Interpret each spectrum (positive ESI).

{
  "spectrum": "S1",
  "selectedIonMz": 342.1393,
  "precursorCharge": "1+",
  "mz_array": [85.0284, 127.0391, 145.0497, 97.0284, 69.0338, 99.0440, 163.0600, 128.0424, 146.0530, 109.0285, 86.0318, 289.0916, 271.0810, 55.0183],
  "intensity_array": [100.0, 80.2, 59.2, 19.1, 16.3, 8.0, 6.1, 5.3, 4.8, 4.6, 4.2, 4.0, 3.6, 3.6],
  "annotation": ["C4H5O2+", "C6H7O3+", "C6H9O4+", "C5H5O2+", "C4H5O+", "C5H7O2+", "C6H11O5+", "", "", "C6H5O2+", "", "", "", ""]
}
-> Ion C12H24NO10+, likely [M+NH4]+ of C12H20O10; structure open. Confidence 0.99. RT 0.3 min.
Candidates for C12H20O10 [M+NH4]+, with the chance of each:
- bis-fructose 2',1:2,1'-dianhydride, OCC1OC2(COC3(CO2)OC(CO)C(O)C3O)C(O)C1O 0.11
- OCC1OC(O)C(O)C(O)C1OC1OC2COC(C2O)C1O 0.10
- OCC1OC2OCC3(OCC(O)C(O)C3O)OC2C(O)C1O 0.10
- OCC1OC2OC3C(OC(CO)C(O)C3O)OC2C(O)C1O 0.10
- OCC1OC2OCC3(OC(CO)C(O)C3O)OC2C(O)C1O 0.09
- something else 0.50

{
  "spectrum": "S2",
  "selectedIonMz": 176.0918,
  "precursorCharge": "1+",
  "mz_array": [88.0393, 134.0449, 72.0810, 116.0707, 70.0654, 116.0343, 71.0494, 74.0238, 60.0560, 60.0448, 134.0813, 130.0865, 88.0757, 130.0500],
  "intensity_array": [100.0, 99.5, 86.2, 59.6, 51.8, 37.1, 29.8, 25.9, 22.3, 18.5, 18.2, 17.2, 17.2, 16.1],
  "annotation": ["C3H6NO2+ (loss of C4H8O2)", "C4H8NO4+ (loss of C3H6)", "C4H10N+", "C5H10NO2+ (loss of C2H4O2)", "C4H8N+", "C4H6NO3+ (loss of C3H8O)", "C4H7O+", "C2H4NO2+", "", "C2H6NO+", "C5H12NO3+ (loss of C2H2O)", "C6H12NO2+ (loss of CH2O2)", "C4H10NO+ (loss of C3H4O3)", "C5H8NO3+ (loss of C2H6O)"]
}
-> Ion C7H14NO4+, likely [M+H]+ of C7H13NO4; structure open. Likely class: Carboxylic acids and derivatives. Confidence 0.95. RT 0.3 min.

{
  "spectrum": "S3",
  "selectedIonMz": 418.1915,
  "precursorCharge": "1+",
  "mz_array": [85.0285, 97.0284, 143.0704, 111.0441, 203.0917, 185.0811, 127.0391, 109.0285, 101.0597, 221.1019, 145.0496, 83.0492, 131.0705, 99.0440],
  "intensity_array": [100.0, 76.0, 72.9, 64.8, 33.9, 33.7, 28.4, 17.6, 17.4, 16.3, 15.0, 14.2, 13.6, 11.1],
  "annotation": ["C4H5O2+", "C5H5O2+", "C7H11O3+", "C6H7O2+", "C9H15O5+", "C9H13O4+", "C6H7O3+", "C6H5O2+", "C5H9O2+", "C9H17O6+", "C6H9O4+", "C5H7O+", "C6H11O3+", "C5H7O2+"]
}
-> Ion C15H32NO12+, likely [M+NH4]+ of C15H28O12; structure open. Confidence 0.92. RT 0.3 min.
Candidates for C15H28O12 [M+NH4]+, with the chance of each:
- CC(O)COC1C(O)C(CO)OC(OC2C(CO)OC(O)C(O)C2O)C1O 0.05
- CC(O)COCC1OC(OC2(CO)OC(CO)C(O)C2O)C(O)C(O)C1O 0.05
- CC(O)COC1C(OC2C(CO)OC(O)C(O)C2O)OC(CO)C(O)C1O 0.04
- something else 0.86

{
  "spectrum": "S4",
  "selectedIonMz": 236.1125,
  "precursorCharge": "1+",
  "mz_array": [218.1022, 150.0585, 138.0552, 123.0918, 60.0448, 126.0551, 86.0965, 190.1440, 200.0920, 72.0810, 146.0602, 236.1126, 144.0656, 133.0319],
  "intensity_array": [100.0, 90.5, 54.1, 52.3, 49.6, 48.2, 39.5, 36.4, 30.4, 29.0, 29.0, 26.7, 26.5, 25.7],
  "annotation": ["C9H16NO5+ (loss of H2O)", "", "C7H8NO2+ (loss of C2H10O4)", "", "C2H6NO+", "C6H8NO2+", "C5H12N+", "", "C9H14NO4+ (loss of 2 H2O)", "C4H10N+", "C9H8NO+ (loss of H10O5)", "precursor", "C6H10NO3+ (loss of C3H8O3)", ""]
}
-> Ion formula C9H18NO6+; adduct and structure open. Confidence 0.94. RT 0.3 min.
Candidates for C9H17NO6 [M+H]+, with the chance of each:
- COC1C(O)C(CO)OC(O)C1NC(C)=O 0.32
- COCC1OC(O)C(NC(C)=O)C(O)C1O 0.05
- CCC(=O)NC1C(O)OC(CO)C(O)C1O 0.04
- something else 0.59

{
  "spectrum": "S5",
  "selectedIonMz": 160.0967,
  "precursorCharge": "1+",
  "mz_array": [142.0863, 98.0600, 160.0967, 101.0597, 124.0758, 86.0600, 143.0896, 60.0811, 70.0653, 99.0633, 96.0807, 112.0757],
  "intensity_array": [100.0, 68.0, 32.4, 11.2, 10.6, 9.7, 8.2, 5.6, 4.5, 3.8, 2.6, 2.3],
  "annotation": ["C7H12NO2+ (loss of H2O)", "C5H8NO+ (loss of C2H6O2)", "precursor", "C5H9O2+ (loss of C2H5NO)", "C7H10NO+ (loss of 2 H2O)", "C4H8NO+ (loss of C3H6O2)", "", "C3H10N+", "C4H8N+ (loss of C3H6O3)", "", "", ""]
}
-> Ion C7H14NO3+, likely [M+H]+ of C7H13NO3; structure open. Confidence 0.99. RT 0.4 min.
Candidates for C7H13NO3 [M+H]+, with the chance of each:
- 1-(2,3-dihydroxypropyl)pyrrolidin-2-one, O=C1CCCN1CC(O)CO (in silico) 0.19
- something else 0.81

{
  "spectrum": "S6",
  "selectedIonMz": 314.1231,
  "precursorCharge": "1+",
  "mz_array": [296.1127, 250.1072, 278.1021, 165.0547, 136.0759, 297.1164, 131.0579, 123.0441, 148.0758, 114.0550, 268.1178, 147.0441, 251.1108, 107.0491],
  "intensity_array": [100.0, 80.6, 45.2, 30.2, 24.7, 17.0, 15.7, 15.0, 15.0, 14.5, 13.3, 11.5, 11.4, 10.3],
  "annotation": ["C14H18NO6+ (loss of H2O)", "C13H16NO4+ (loss of CH2O2 + H2O)", "C14H16NO5+ (loss of 2 H2O)", "C9H9O3+", "C8H10NO+", "", "", "C7H7O2+", "C9H10NO+", "C5H8NO2+", "C13H18NO5+ (loss of CH2O2)", "C9H7O2+", "", "C7H7O+"]
}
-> Ion C14H20NO7+, likely [M+H]+ of C14H19NO7; structure open. Likely class: Carboxylic acids and derivatives. Confidence 1.00. RT 0.4 min.
Candidates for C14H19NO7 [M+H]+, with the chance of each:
- O=C(O)C(Cc1ccc(O)cc1)NCC1(O)OCC(O)C1O (in silico) 0.13
- O=C(O)C(Cc1ccc(O)cc1)NCC(=O)C(O)C(O)CO (in silico) 0.06
- something else 0.81

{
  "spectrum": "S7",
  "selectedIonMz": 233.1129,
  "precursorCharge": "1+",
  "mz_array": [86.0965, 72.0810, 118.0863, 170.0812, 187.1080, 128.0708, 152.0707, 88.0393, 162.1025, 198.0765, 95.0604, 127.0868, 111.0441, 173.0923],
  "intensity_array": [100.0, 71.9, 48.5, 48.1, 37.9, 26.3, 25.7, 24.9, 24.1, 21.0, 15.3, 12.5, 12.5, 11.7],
  "annotation": ["C5H12N+", "C4H10N+", "C5H12NO2+", "C8H12NO3+ (loss of CH5NO2)", "C8H15N2O3+ (loss of CH2O2)", "C6H10NO2+", "C8H10NO2+ (loss of CH7NO3)", "C3H6NO2+", "", "C9H12NO4+ (loss of H2O + NH3)", "C5H7N2+", "C6H11N2O+", "C6H7O2+", "C7H13N2O3+ (loss of C2H4O2)"]
}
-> Ion C9H17N2O5+, likely [M+H]+ of C9H16N2O5; structure open. Likely class: Carboxylic acids and derivatives. Confidence 0.94. RT 0.4 min.
Candidates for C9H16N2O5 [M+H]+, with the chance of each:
- Aspartyl-Valine, CC(C)C(NC(=O)C(N)CC(=O)O)C(=O)O 0.18
- something else 0.82

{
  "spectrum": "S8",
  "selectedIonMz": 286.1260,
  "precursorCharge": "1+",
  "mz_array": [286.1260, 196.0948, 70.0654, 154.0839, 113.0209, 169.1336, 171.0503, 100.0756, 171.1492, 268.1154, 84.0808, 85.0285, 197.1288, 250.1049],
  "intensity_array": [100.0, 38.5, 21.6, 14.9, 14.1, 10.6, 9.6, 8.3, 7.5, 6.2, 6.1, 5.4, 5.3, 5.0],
  "annotation": ["precursor", "C8H15NNaO3+ (loss of C3H6O3)", "C4H8N+", "C6H13NNaO2+", "C3H6NaO3+", "", "", "C5H10NO+", "", "C11H19NNaO5+ (loss of H2O)", "C5H10N+", "C4H5O2+", "", ""]
}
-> Ion formula C11H21NNaO6+; adduct and structure open. Likely class: Carboxylic acids and derivatives. Confidence 0.94. RT 0.4 min.

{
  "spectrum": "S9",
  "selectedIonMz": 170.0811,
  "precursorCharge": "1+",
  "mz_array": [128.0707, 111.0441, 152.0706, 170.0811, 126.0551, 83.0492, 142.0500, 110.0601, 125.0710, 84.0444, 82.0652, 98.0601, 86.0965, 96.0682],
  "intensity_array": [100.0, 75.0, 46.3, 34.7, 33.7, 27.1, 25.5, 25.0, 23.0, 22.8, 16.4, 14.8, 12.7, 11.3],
  "annotation": ["C6H10NO2+ (loss of C2H2O)", "C6H7O2+ (loss of C2H5NO)", "C8H10NO2+ (loss of H2O)", "precursor", "C6H8NO2+ (loss of C2H4O)", "C5H7O+ (loss of C3H5NO2)", "C6H8NO3+ (loss of C2H4)", "C6H8NO+ (loss of C2H4O2)", "", "C4H6NO+ (loss of C4H6O2)", "C5H8N+ (loss of C3H4O3)", "C5H8NO+ (loss of C3H4O2)", "C5H12N+ (loss of C3O3)", ""]
}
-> Ion formula C8H12NO3+; adduct and structure open. Confidence 1.00. RT 0.4 min.

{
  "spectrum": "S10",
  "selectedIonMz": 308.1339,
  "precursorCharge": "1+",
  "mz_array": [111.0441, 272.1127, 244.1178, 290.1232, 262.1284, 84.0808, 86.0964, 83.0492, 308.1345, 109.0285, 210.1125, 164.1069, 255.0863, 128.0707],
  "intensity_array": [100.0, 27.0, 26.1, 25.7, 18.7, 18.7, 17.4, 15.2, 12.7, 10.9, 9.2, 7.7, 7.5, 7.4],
  "annotation": ["C6H7O2+", "C12H18NO6+ (loss of 2 H2O)", "C11H18NO5+ (loss of CH2O2 + H2O)", "C12H20NO7+ (loss of H2O)", "C11H20NO6+ (loss of CH2O2)", "C5H10N+", "C5H12N+", "C5H7O+", "precursor", "C6H5O2+", "C11H16NO3+ (loss of CH6O5)", "C10H14NO+", "C12H15O6+ (loss of 2 H2O + NH3)", "C6H10NO2+"]
}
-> Ion C12H22NO8+, likely [M+H]+ of C12H21NO8; structure open. Likely class: Carboxylic acids and derivatives. Confidence 0.91. RT 0.4 min.

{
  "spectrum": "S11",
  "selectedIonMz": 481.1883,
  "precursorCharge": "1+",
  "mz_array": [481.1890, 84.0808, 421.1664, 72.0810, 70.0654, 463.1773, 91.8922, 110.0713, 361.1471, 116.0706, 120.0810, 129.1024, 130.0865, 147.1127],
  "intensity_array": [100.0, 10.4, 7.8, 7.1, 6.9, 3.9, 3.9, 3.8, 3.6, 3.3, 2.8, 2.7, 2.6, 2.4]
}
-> No confident match or formula. RT 0.5 min.

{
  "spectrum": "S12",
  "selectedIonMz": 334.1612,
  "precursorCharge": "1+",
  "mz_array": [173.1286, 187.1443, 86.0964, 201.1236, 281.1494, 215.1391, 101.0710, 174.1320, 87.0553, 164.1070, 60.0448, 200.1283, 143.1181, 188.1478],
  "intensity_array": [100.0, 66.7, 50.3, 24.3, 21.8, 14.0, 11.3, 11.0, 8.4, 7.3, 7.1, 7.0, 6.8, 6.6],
  "annotation": ["C8H17N2O2+", "C9H19N2O2+", "C5H12N+", "C9H17N2O3+", "", "C10H19N2O3+", "C4H9N2O+", "", "C3H7N2O+", "C10H14NO+", "C2H6NO+", "C10H18NO3+", "C7H15N2O+", ""]
}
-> Ion C13H24N3O7+, likely [M+H]+ of C13H23N3O7; structure open. Confidence 0.97. RT 0.5 min.

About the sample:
Organism: Homo sapiens
Acquired on: Q Exactive
Preparation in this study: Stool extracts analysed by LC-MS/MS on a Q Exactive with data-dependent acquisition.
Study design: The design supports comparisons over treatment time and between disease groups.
Material: feces
Clinical group: Crohn's disease
Time: week 3
Data set: Untargeted Metabolomics Samples UCSD
